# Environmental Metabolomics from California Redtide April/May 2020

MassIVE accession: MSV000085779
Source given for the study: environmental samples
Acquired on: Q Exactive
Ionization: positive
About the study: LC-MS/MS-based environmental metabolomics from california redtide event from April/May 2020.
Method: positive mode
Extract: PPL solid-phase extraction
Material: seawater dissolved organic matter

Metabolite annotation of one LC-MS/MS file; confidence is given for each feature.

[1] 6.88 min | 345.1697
[79.0549, 193] "C6H7+"
[81.0705, 206] "C6H9+"
[93.0704, 203] "C7H9+"
[105.0702, 201] "C8H9+"
[107.0859, 205] "C8H11+"
[109.0652, 203] "C7H9O+"
[219.1015, 570] "C13H15O3+"
[233.1169, 235] "C14H17O3+"
[259.1327, 600] "C16H19O3+ loss of C4H6O2"
[261.1122, 519] "C15H17O4+ loss of C5H8O"
[285.1487, 458] "C18H21O3+ loss of C2H4O2"
[287.1277, 999] "C17H19O4+ loss of C3H6O"
[303.1592, 369] "C18H23O4+ loss of C2H2O"
[345.1685, 505] "C20H25O5+ (precursor)"
Annotation: The ion is C20H25O5+. Confidence 1.00.

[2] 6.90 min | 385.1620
[81.0705, 140] "C6H9+"
[93.0704, 90] "C7H9+"
[95.0497, 156] "C6H7O+"
[95.0860, 133] "C7H11+"
[105.0702, 86] "C8H9+"
[107.0859, 87] "C8H11+"
[109.1015, 92] "C8H13+"
[133.1013, 93] "C10H13+"
[173.0574, 269] "C9H10NaO2+"
[177.0217, 90]
[231.2106, 100]
[274.1175, 180] "C14H19NaO4+•"
[302.1124, 726] "C15H19NaO5+•"
[385.1623, 999] "C20H26NaO6+ (precursor)"
Annotation: Likely formula C20H26O6 ([M+Na]+, ion C20H26NaO6+). Confidence 0.94.

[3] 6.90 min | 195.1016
[79.0549, 226] "C6H7+"
[81.0341, 303] "C5H5O+"
[93.0704, 413] "C7H9+"
[107.0859, 436] "C8H11+ loss of C3H4O3"
[117.0702, 252] "C9H9+ loss of C2H6O3"
[121.0650, 340] "C8H9O+ loss of C3H6O2"
[121.1014, 398] "C9H13+ loss of C2H2O3"
[135.0806, 999] "C9H11O+ loss of C2H4O2"
[135.1169, 214]
[149.0961, 250] "C10H13O+ loss of CH2O2"
[163.0390, 440]
[163.0754, 251] "C10H11O2+ loss of CH4O"
[177.1274, 336]
[195.1008, 494] "C11H15O3+ (precursor)"
Annotation: The ion is C11H15O3+. Confidence 1.00.

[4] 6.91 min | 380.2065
[219.1015, 300] "C13H15O3+"
[231.1018, 110] "C14H15O3+"
[233.1171, 115] "C14H17O3+"
[243.1378, 91] "C16H19O2+"
[245.1173, 72] "C15H17O3+"
[257.1534, 102] "C17H21O2+"
[259.1328, 356] "C16H19O3+"
[261.1121, 419] "C15H17O4+"
[267.1380, 73] "C18H19O2+"
[285.1484, 364] "C18H21O3+ loss of C2H9NO3"
[287.1277, 915] "C17H19O4+ loss of C3H11NO2"
[303.1590, 422] "C18H23O4+ loss of C2H7NO2"
[327.1591, 105] "C20H23O4+ loss of 2 H2O + NH3"
[345.1696, 999] "C20H25O5+ loss of H2O + NH3"
Annotation: Likely formula C20H26O6 ([M+NH4]+, ion C20H30NO6+). Confidence 0.99.

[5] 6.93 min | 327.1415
[81.0705, 39] "C6H9+"
[91.0547, 37] "C7H7+"
[93.0704, 75] "C7H9+"
[95.0496, 37] "C6H7O+"
[105.0701, 38] "C8H9+"
[107.0859, 41] "C8H11+"
[109.0652, 45] "C7H9O+"
[123.0807, 126] "C8H11O+"
[161.1075, 41]
[209.1166, 34] "C12H17O3+"
[213.0734, 161] "C8H14NaO5+"
[223.0941, 444] "C10H16NaO4+"
[227.0887, 109] "C9H16NaO5+"
[327.1415, 999] "C14H24NaO7+ (precursor)"
Annotation: Likely formula C14H24O7 ([M+Na]+, ion C14H24NaO7+). This ion alone may not settle the call. Confidence 0.92.

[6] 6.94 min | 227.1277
[93.0704, 175] "C7H9+"
[107.0859, 177] "C8H11+"
[111.0444, 346] "C6H7O2+"
[121.1014, 458] "C9H13+"
[123.0806, 167] "C8H11O+"
[131.0857, 275] "C10H11+ loss of C2H8O4"
[133.1013, 149] "C10H13+ loss of C2H6O4"
[135.0806, 194] "C9H11O+ loss of C3H8O3"
[149.0962, 927] "C10H13O+ loss of C2H6O3"
[151.1118, 573] "C10H15O+ loss of C2H4O3"
[167.1067, 999] "C10H15O2+ loss of C2H4O2"
[177.0911, 492] "C11H13O2+ loss of CH6O2"
[195.1017, 888] "C11H15O3+ loss of CH4O"
[213.1121, 473] "C11H17O4+ loss of CH2"
Annotation: Likely formula C12H18O4 ([M+H]+, ion C12H19O4+). Confidence 0.98.

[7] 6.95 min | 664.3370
[84.0450, 259] "C4H6NO+"
[86.0970, 250] "C5H12N+"
[104.0533, 510] "C4H10NS+"
[116.0709, 757] "C5H10NO2+"
[120.0810, 204] "C8H10N+"
[180.1019, 327] "C10H14NO2+"
[201.1059, 211] "C9H17N2OS+"
[213.1234, 574] "C10H17N2O3+"
[229.1546, 243] "C11H21N2O3+"
[241.1182, 675] "C11H17N2O4+"
[354.2023, 326] "C17H28N3O5+"
[372.1586, 999] "C16H26N3O5S+"
[485.2432, 213]
[664.3372, 186] "C32H50N5O8S+ (precursor)"
Annotation: Likely formula C32H49N5O8S ([M+H]+, ion C32H50N5O8S+). Likely class: Polypeptides. Confidence 0.96.

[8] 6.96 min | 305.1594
[81.0705, 41] "C6H9+"
[83.0497, 684] "C5H7O+"
[87.0446, 508] "C4H7O2+"
[91.0547, 40] "C7H7+"
[101.0601, 999] "C5H9O2+"
[105.0550, 63] "C4H9O3+"
[105.0702, 42] "C8H9+"
[109.0651, 40] "C7H9O+"
[115.0756, 724] "C6H11O2+"
[119.0705, 335] "C5H11O3+"
[133.0860, 72] "C6H13O3+"
[155.0703, 48] "C8H11O3+"
[169.0860, 57] "C9H13O3+"
[287.1640, 43]
Annotation: Likely formula C14H24O7 ([M+H]+, ion C14H25O7+). Confidence 0.99.

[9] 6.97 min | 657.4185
[86.0971, 999] "C5H12N+"
[116.0708, 133] "C5H10NO2+"
[127.0504, 266] "C5H7N2O2+"
[146.1177, 173] "C7H16NO2+"
[157.1337, 114] "C8H17N2O+"
[159.0766, 189] "C6H11N2O3+"
[187.0715, 716] "C7H11N2O4+"
[199.1807, 167] "C11H23N2O+"
[201.1234, 139] "C9H17N2O3+"
[241.1183, 228] "C11H17N2O4+"
[286.1398, 906] "C12H20N3O5+"
[300.1556, 222] "C13H22N3O5+"
[371.2296, 167] "C17H31N4O5+"
[399.2241, 506] "C18H31N4O6+"
Annotation: Likely formula C31H56N6O9 ([M+H]+, ion C31H57N6O9+). Likely class: Polypeptides. Confidence 0.98.

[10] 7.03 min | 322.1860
[83.0497, 559] "C5H7O+"
[87.0446, 409] "C4H7O2+"
[101.0601, 999] "C5H9O2+"
[105.0550, 52] "C4H9O3+"
[115.0756, 481] "C6H11O2+"
[119.0705, 554] "C5H11O3+"
[133.0860, 66] "C6H13O3+"
[155.0703, 95] "C8H11O3+"
[169.0859, 146] "C9H13O3+"
[173.0810, 63] "C8H13O4+"
[187.0965, 119] "C9H15O4+"
[201.1120, 84] "C10H17O4+"
[205.1068, 130] "C9H17O5+"
[219.1226, 77] "C10H19O5+"
Annotation: Likely formula C14H24O7 ([M+NH4]+, ion C14H28NO7+). Likely class: Carboxylic acids and derivatives. Confidence 0.97.
Chance of each structure for C14H24O7 [M+NH4]+: COC(=O)CC(C)OC(=O)CC(C)OC(=O)CC(C)OC, p=0.14 | CCC(CC(=O)OC(C)CC(=O)OC)OC(=O)CC(C)O (in silico), p=0.03 | something else, p=0.83

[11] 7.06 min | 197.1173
[79.0548, 208] "C6H7+"
[81.0705, 193] "C6H9+"
[85.0290, 280]
[93.0703, 175] "C7H9+"
[95.0860, 300] "C7H11+"
[105.0702, 266] "C8H9+ loss of C3H8O3"
[107.0495, 352]
[119.0857, 532] "C9H11+ loss of C2H6O3"
[121.0650, 592] "C8H9O+ loss of C3H8O2"
[123.0806, 999] "C8H11O+ loss of C3H6O2"
[137.0961, 637] "C9H13O+ loss of C2H4O2"
[147.0804, 231] "C10H11O+ loss of CH6O2"
[165.0910, 706] "C10H13O2+ loss of CH4O"
[197.1170, 223] "C11H17O3+ (precursor)"
Annotation: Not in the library, but it fragments like Methyl jasmonate (CCC=CCC1C(=O)CCC1CC(=O)OC) offset by -28.0313 = -C2H4. Likely C11H16O3, observed as [M+H]+. The scaffold is a hypothesis.

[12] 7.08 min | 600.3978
[86.0970, 857] "C5H12N+"
[102.0554, 89] "C4H8NO2+"
[146.1176, 231] "C7H16NO2+"
[183.1132, 97] "C9H15N2O2+"
[185.1649, 593] "C10H21N2O+"
[201.1232, 130] "C9H17N2O3+"
[213.1598, 517] "C11H21N2O2+"
[215.1391, 999] "C10H19N2O3+"
[229.1187, 174] "C10H17N2O4+"
[243.1339, 571] "C11H19N2O4+"
[259.2017, 110] "C13H27N2O3+"
[342.2024, 619] "C16H28N3O5+"
[356.2181, 99] "C17H30N3O5+"
[427.2914, 96] "C21H39N4O5+"
Annotation: Likely formula C29H53N5O8 ([M+H]+, ion C29H54N5O8+). Confidence 0.99.

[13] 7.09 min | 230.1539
[105.0703, 43] "C8H9+"
[119.0858, 103] "C9H11+"
[133.0649, 88] "C9H9O+ loss of C6H11N"
[145.1012, 267] "C11H13+ loss of C4H7NO"
[147.1169, 394] "C11H15+ loss of C4H5NO"
[156.0935, 69]
[171.1169, 114] "C13H15+ loss of C2H5NO"
[189.1274, 966] "C13H17O+ loss of C2H3N"
[195.1380, 50]
[198.1490, 37]
[202.0861, 44]
[230.1540, 999] "C15H20NO+ (precursor)"
Annotation: The ion is C15H20NO+. Confidence 0.98.

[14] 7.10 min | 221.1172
[91.0548, 372] "C7H7+"
[105.0703, 473] "C8H9+"
[119.0858, 557] "C9H11+"
[133.0650, 465] "C9H9O+ loss of C4H8O2"
[133.1013, 483] "C10H13+ loss of C3H4O3"
[137.0598, 568] "C8H9O2+ loss of C5H8O"
[143.0856, 402] "C11H11+ loss of C2H6O3"
[147.0442, 617] "C9H7O2+ loss of C4H10O"
[147.0805, 627] "C10H11O+ loss of C3H6O2"
[161.0599, 285] "C10H9O2+ loss of C3H8O"
[161.0961, 999] "C11H13O+ loss of C2H4O2"
[175.1119, 308] "C12H15O+ loss of CH2O2"
[203.1068, 359] "C13H15O2+ loss of H2O"
[221.1168, 721] "C13H17O3+ (precursor)"
Annotation: The ion is C13H17O3+. Confidence 1.00.

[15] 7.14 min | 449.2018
[79.0549, 63] "C6H7+"
[81.0706, 65] "C6H9+"
[86.0971, 111]
[87.0447, 999] "C4H7O2+"
[93.0704, 63] "C7H9+"
[95.0496, 64] "C6H7O+"
[105.0551, 181] "C4H9O3+"
[105.0703, 72] "C8H9+"
[109.0653, 76] "C7H9O+"
[155.0704, 962] "C8H11O3+"
[173.0811, 331] "C8H13O4+"
[191.0916, 208] "C8H15O5+"
[259.1174, 187] "C12H19O6+"
[277.1283, 66] "C12H21O7+"
Annotation: C20H33O11+ fits the precursor and fragments; [M+H]+ of C20H32O11. Structure not assigned.

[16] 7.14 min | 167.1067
[79.0549, 73] "C6H7+ loss of C4H8O2"
[81.0705, 43] "C6H9+ loss of C4H6O2"
[84.9603, 61]
[91.0547, 24] "C7H7+ loss of C3H8O2"
[93.0704, 87] "C7H9+ loss of C3H6O2"
[95.0860, 29] "C7H11+ loss of C3H4O2"
[105.0703, 28] "C8H9+ loss of C2H6O2"
[107.0495, 82] "C7H7O+ loss of C3H8O"
[107.0859, 122] "C8H11+ loss of C2H4O2"
[121.1014, 125] "C9H13+ loss of CH2O2"
[135.0805, 27] "C9H11O+ loss of CH4O"
[139.1118, 31] "C9H15O+ loss of CO"
[149.0961, 42] "C10H13O+ loss of H2O"
[167.1067, 999] "C10H15O2+ (precursor)"
Annotation: Likely formula C10H14O2 ([M+H]+, ion C10H15O2+). Confidence 0.77.

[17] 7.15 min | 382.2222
[149.0599, 483] "C9H9O2+"
[191.0703, 338] "C11H11O3+"
[221.1171, 327] "C13H17O3+"
[227.1069, 297]
[250.1121, 330]
[265.1589, 274] "C19H21O+"
[273.1122, 653]
[281.1385, 364] "C15H21O5+"
[293.1537, 481] "C20H21O2+ loss of H11NO4"
[311.1642, 999] "C20H23O3+ loss of H9NO3"
[329.1747, 523] "C20H25O4+ loss of 2 H2O + NH3"
[346.2032, 612]
[347.1854, 851] "C20H27O5+ loss of H2O + NH3"
[365.1964, 625] "C20H29O6+ loss of NH3"
Annotation: Likely formula C20H28O6 ([M+NH4]+, ion C20H32NO6+). Confidence 0.96.

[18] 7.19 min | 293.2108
[81.0705, 120] "C6H9+"
[93.0704, 182] "C7H9+"
[95.0860, 231] "C7H11+"
[107.0859, 157] "C8H11+"
[109.1015, 613] "C8H13+"
[113.0964, 148] "C7H13O+"
[119.0858, 522] "C9H11+"
[121.1014, 282] "C9H13+"
[137.0961, 175] "C9H13O+"
[145.1012, 138] "C11H13+"
[149.0961, 148] "C10H13O+"
[249.1849, 214] "C16H25O2+ loss of C2H4O"
[275.2005, 999] "C18H27O2+ loss of H2O"
[293.2113, 125] "C18H29O3+ (precursor)"
Annotation: Formula only (level 4): C18H28O3, [M+H]+.

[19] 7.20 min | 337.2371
[79.0548, 999] "C6H7+"
[81.0705, 814] "C6H9+"
[91.0547, 810] "C7H7+"
[93.0704, 991] "C7H9+"
[95.0860, 691] "C7H11+"
[105.0703, 867] "C8H9+"
[107.0859, 641] "C8H11+"
[109.0651, 546] "C7H9O+"
[119.0858, 841] "C9H11+"
[121.1014, 608] "C9H13+"
[131.0856, 743] "C10H11+"
[133.1013, 846] "C10H13+"
[135.1169, 605] "C10H15+"
[145.1012, 710] "C11H13+"
Annotation: The ion is C20H33O4+. Confidence 1.00.

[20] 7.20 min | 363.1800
[79.0549, 488] "C6H7+"
[81.0705, 605] "C6H9+"
[91.0548, 507] "C7H7+"
[93.0704, 514] "C7H9+"
[105.0703, 560] "C8H9+"
[107.0495, 457] "C7H7O+"
[107.0860, 438] "C8H11+"
[109.0652, 600] "C7H9O+"
[119.0858, 492] "C9H11+"
[121.0651, 529] "C8H9O+"
[131.0857, 464] "C10H11+"
[303.1590, 631] "C18H23O4+ loss of C2H4O2"
[345.1700, 898] "C20H25O5+ loss of H2O"
[363.1788, 999] "C20H27O6+ (precursor)"
Annotation: Likely formula C20H26O6 ([M+H]+, ion C20H27O6+). Confidence 0.84.

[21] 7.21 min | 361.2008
[79.0548, 412] "C6H7+"
[81.0705, 457] "C6H9+"
[105.0703, 444] "C8H9+"
[109.0652, 476] "C7H9O+"
[119.0858, 421] "C9H11+"
[145.1012, 437] "C11H13+"
[157.1012, 802] "C12H13+"
[185.0962, 498] "C13H13O+"
[217.1222, 690] "C14H17O2+"
[269.1537, 673] "C18H21O2+ loss of C3H8O3"
[293.1533, 416] "C20H21O2+ loss of CH8O3"
[311.1638, 999] "C20H23O3+ loss of CH6O2"
[329.1747, 881] "C20H25O4+ loss of CH4O"
[361.2023, 879] "C21H29O5+ (precursor)"
Annotation: The ion is C21H29O5+. Confidence 1.00.

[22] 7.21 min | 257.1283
[119.0857, 85] "C9H11+"
[147.0805, 70] "C10H11O+"
[184.1120, 82] "C13H14N+ loss of C2H3NO2"
[197.0826, 70]
[200.0940, 121] "C12H12N2O+•"
[201.1389, 87] "C13H17N2+ loss of C2O2"
[212.1070, 203] "C14H14NO+ loss of CH3NO"
[228.0889, 406] "C13H12N2O2+•"
[229.0979, 390] "C13H13N2O2+ loss of C2H4"
[229.1334, 672] "C14H17N2O+ loss of CO"
[240.1022, 74] "C15H14NO2+ loss of NH3"
[241.0970, 100] "C14H13N2O2+ loss of CH4"
[242.1049, 577] "C14H14N2O2+•"
[257.1288, 999] "C15H17N2O2+ (precursor)"
Annotation: The ion is C15H17N2O2+. Confidence 1.00.

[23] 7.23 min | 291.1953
[93.0704, 249] "C7H9+"
[95.0860, 284] "C7H11+"
[105.0703, 179] "C8H9+"
[107.0859, 353] "C8H11+"
[111.0807, 511] "C7H11O+"
[119.0857, 470] "C9H11+"
[145.1012, 177] "C11H13+"
[157.1011, 220] "C12H13+"
[171.1168, 180] "C13H15+"
[175.1118, 198] "C12H15O+"
[215.1430, 245] "C15H19O+ loss of C3H8O2"
[233.1535, 515] "C15H21O2+ loss of C3H6O"
[273.1848, 999] "C18H25O2+ loss of H2O"
[291.1951, 826] "C18H27O3+ (precursor)"
Annotation: Likely formula C18H26O3 ([M+H]+, ion C18H27O3+). Confidence 0.79.

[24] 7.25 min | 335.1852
[79.0549, 575] "C6H7+"
[81.0705, 708] "C6H9+"
[91.0547, 560] "C7H7+"
[93.0704, 662] "C7H9+"
[105.0702, 650] "C8H9+"
[107.0495, 500] "C7H7O+"
[109.0651, 812] "C7H9O+"
[119.0857, 625] "C9H11+"
[120.0810, 498]
[121.0650, 508] "C8H9O+"
[131.0857, 498] "C10H11+"
[135.0805, 522] "C9H11O+"
[145.1012, 486] "C11H13+"
[335.1842, 999] "C19H27O5+ (precursor)"
Annotation: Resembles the [M+H]+ spectrum of 4-Androsten-11beta-ol-3,17-dione (CC12CC(O)C3C(CCC4=CC(=O)CCC43C)C1CCC2=O, m/z 303.1955); the precursor differs by +O2. Likely C19H26O5, observed as [M+H]+. The scaffold is a hypothesis.

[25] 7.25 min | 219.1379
[91.0547, 162] "C7H7+"
[93.0704, 116] "C7H9+"
[105.0702, 169] "C8H9+"
[117.0701, 190] "C9H9+"
[119.0858, 176] "C9H11+"
[131.0856, 486] "C10H11+ loss of C4H8O2"
[145.0649, 206] "C10H9O+ loss of C4H10O"
[145.1012, 532] "C11H13+ loss of C3H6O2"
[159.0805, 365] "C11H11O+ loss of C3H8O"
[159.1168, 270] "C12H15+ loss of C2H4O2"
[173.1325, 999] "C13H17+ loss of CH2O2"
[191.1430, 255] "C13H19O+ loss of CO"
[201.1275, 138] "C14H17O+ loss of H2O"
[219.1380, 970] "C14H19O2+ (precursor)"
Annotation: The ion is C14H19O2+. Confidence 1.00.

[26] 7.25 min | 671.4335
[86.0970, 999] "C5H12N+"
[146.1176, 273] "C7H16NO2+"
[157.1336, 793] "C8H17N2O+"
[169.0972, 195] "C8H13N2O2+"
[185.1285, 964] "C9H17N2O2+"
[201.1234, 368] "C9H17N2O3+"
[215.1391, 868] "C10H19N2O3+"
[229.1183, 544] "C10H17N2O4+"
[243.1339, 581] "C11H19N2O4+"
[284.1967, 298] "C14H26N3O3+"
[314.1710, 521] "C14H24N3O5+"
[342.2024, 226] "C16H28N3O5+"
[413.2396, 432] "C19H33N4O6+"
[427.2546, 292] "C20H35N4O6+"
Annotation: Likely formula C32H58N6O9 ([M+H]+, ion C32H59N6O9+). Confidence 0.99.

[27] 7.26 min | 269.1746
[107.0859, 43] "C8H11+"
[131.0856, 105] "C10H11+"
[135.0805, 50] "C9H11O+"
[145.1011, 108] "C11H13+"
[149.0961, 75] "C10H13O+"
[159.0804, 51]
[173.1324, 426] "C13H17+ loss of C2H8O4"
[177.0910, 131]
[177.1272, 144] "C12H17O+ loss of C3H8O3"
[191.1429, 163] "C13H19O+ loss of C2H6O3"
[195.1013, 52] "C11H15O3+ loss of C4H10O"
[219.1378, 999] "C14H19O2+ loss of CH6O2"
[251.1640, 158] "C15H23O3+ loss of H2O"
[255.1225, 50]
Annotation: Likely formula C15H24O4 ([M+H]+, ion C15H25O4+). Confidence 0.96.

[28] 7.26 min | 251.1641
[109.1015, 50] "C8H13+"
[119.0857, 56] "C9H11+"
[120.0810, 54]
[131.0856, 140] "C10H11+"
[145.1012, 151] "C11H13+"
[159.0804, 47]
[173.1325, 503] "C13H17+ loss of C2H6O3"
[177.0913, 44] "C11H13O2+ loss of C4H10O"
[177.1273, 137] "C12H17O+ loss of C3H6O2"
[191.1065, 67] "C12H15O2+ loss of C3H8O"
[191.1430, 115] "C13H19O+ loss of C2H4O2"
[219.1019, 61]
[219.1379, 999] "C14H19O2+ loss of CH4O"
[251.1631, 128] "C15H23O3+ (precursor)"
Annotation: The ion is C15H23O3+. Confidence 1.00. Possibly an in-source product of 27.

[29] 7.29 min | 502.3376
[81.0705, 234] "C6H9+"
[86.0970, 246]
[95.0860, 274] "C7H11+"
[105.0703, 246] "C8H9+"
[119.0859, 430] "C9H11+"
[123.0807, 438] "C8H11O+"
[133.1013, 217] "C10H13+"
[137.0962, 286] "C9H13O+"
[141.0910, 497] "C8H13O2+"
[147.0805, 312] "C10H11O+"
[165.0911, 450] "C10H13O2+"
[183.1017, 699] "C10H15O3+"
[201.1121, 999] "C10H17O4+"
[225.1115, 208] "C12H17O4+"
Annotation: The ion is C26H48NO8+. Confidence 0.95.

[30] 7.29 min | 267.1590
[81.0705, 175] "C6H9+"
[107.0859, 201] "C8H11+"
[109.0652, 142] "C7H9O+"
[111.0444, 122] "C6H7O2+"
[119.0858, 161] "C9H11+"
[123.1171, 150] "C9H15+"
[137.0598, 999] "C8H9O2+"
[147.0804, 122] "C10H11O+"
[161.0961, 122] "C11H13O+"
[189.1274, 135] "C13H17O+ loss of C2H6O3"
[203.1431, 142] "C14H19O+ loss of CH2O2 + H2O"
[231.1380, 128] "C15H19O2+ loss of 2 H2O"
[249.1485, 413] "C15H21O3+ loss of H2O"
[267.1588, 392] "C15H23O4+ (precursor)"
Annotation: The ion is C15H23O4+. Confidence 1.00.

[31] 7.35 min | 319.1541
[79.0548, 509] "C6H7+"
[81.0705, 656] "C6H9+"
[91.0547, 499] "C7H7+"
[93.0704, 545] "C7H9+"
[95.0496, 549] "C6H7O+"
[105.0702, 669] "C8H9+"
[107.0858, 489]
[109.0651, 541] "C7H9O+"
[119.0857, 494] "C9H11+"
[131.0856, 549] "C10H11+"
[135.0804, 485] "C9H11O+"
[145.1012, 480] "C11H13+"
[277.1433, 538] "C16H21O4+ loss of C2H2O"
[319.1535, 999] "C18H23O5+ (precursor)"
Annotation: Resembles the [M+H-H2O]+ spectrum of NX2 toxin (CC(=O)OC1CC2(C)C3(CO3)C1OC1C=C(C)CC(O)C12CO, m/z 307.1540); the precursor differs by +C. That gives C18H23O5+. Treat the relationship as a lead only.

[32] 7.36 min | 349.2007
[79.0549, 596] "C6H7+"
[81.0705, 678] "C6H9+"
[91.0548, 625] "C7H7+"
[93.0704, 752] "C7H9+"
[95.0497, 574] "C6H7O+"
[105.0703, 652] "C8H9+"
[109.0652, 777] "C7H9O+"
[119.0857, 612] "C9H11+"
[121.0651, 569] "C8H9O+"
[131.0856, 554] "C10H11+"
[147.0805, 624] "C10H11O+"
[149.0961, 713] "C10H13O+"
[167.1068, 755] "C10H15O2+"
[349.1998, 999] "C20H29O5+ (precursor)"
Annotation: Likely formula C20H28O5 ([M+H]+, ion C20H29O5+). Confidence 0.83.

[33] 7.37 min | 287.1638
[79.0549, 413] "C6H7+"
[81.0705, 383] "C6H9+"
[91.0548, 465] "C7H7+"
[93.0704, 454] "C7H9+"
[105.0702, 549] "C8H9+"
[117.0701, 520] "C9H9+"
[119.0857, 429] "C9H11+"
[129.0699, 373] "C10H9+"
[131.0856, 557] "C10H11+"
[143.0856, 408] "C11H11+"
[145.1012, 515] "C11H13+"
[173.0961, 842] "C12H13O+"
[269.1545, 524]
[287.1653, 999] "C18H23O3+ (precursor)"
Annotation: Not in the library, but it fragments like 4-Androsten-11beta-ol-3,17-dione (CC12CC(O)C3C(CC=C4CC(=O)CCC43C)C1CCC2=O) offset by -16.0313 = -CH4. That gives C18H22O3 ([M+H]+). The formula is firmer than the structure.
